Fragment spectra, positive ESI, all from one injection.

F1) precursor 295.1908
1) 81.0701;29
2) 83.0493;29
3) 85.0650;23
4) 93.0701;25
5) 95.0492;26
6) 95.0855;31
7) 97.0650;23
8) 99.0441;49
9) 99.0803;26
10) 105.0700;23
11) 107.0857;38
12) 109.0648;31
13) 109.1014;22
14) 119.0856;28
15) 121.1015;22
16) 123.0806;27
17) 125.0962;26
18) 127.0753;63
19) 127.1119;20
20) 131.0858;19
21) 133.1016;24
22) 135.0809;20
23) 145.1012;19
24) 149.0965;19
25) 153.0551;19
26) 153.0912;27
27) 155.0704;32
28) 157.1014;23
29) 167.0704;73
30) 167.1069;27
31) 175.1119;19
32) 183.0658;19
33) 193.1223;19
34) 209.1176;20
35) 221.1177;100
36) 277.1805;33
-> Fragments: 277.1805 C17H25O3+, 221.1177 C13H17O3+, 167.0704 C9H11O3+, 127.0753 C7H11O2+, 107.0857 C8H11+, 99.0441 C5H7O2+. Likely formula C17H26O4 ([M+H]+, ion C17H27O4+). (p = 0.91). Elutes at 3.7 min.

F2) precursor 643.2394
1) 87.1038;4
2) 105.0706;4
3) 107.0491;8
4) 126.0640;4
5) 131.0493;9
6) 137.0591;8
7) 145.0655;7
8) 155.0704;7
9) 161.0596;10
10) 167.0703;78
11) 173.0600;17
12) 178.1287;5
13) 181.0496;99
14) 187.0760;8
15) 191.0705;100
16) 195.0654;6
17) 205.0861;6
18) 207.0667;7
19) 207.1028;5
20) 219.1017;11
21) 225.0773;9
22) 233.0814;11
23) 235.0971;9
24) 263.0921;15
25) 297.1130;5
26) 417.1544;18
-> Peaks explained: 417.1544 C22H25O8+, 191.0705 C11H11O3+, 181.0496 C9H9O4+, 167.0703 C9H11O3+. C33H38O13, [M+H]+: HDPP-syringaresinol or an isomer (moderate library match). COc1cc(C(=O)C(CO)Oc2c(OC)cc(C3OCC4C(c5cc(OC)c(O)c(OC)c5)OCC34)cc2OC)cc(OC)c1O. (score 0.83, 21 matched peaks). Elutes at 3.7 min.

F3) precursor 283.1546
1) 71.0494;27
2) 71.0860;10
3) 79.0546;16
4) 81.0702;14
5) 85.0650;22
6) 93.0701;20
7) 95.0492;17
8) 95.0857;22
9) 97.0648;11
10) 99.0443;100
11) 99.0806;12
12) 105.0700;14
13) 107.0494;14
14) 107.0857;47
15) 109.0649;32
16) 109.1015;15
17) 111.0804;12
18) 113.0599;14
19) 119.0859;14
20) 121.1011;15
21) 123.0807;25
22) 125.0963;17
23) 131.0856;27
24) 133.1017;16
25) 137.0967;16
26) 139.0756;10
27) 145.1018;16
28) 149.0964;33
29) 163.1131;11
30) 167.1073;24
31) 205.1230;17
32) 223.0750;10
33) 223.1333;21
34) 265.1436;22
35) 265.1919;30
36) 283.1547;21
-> Fragments: 107.0857 C8H11+, 99.0443 C5H7O2+. Ion formula C15H23O5+; adduct and structure open. (p = 1.00). Elutes at 3.7 min.

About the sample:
Organism or sample type: Homo sapiens
Mass spectrometer: Q Exactive
Material: skin swab
Project: Pharm vs Control Skin study
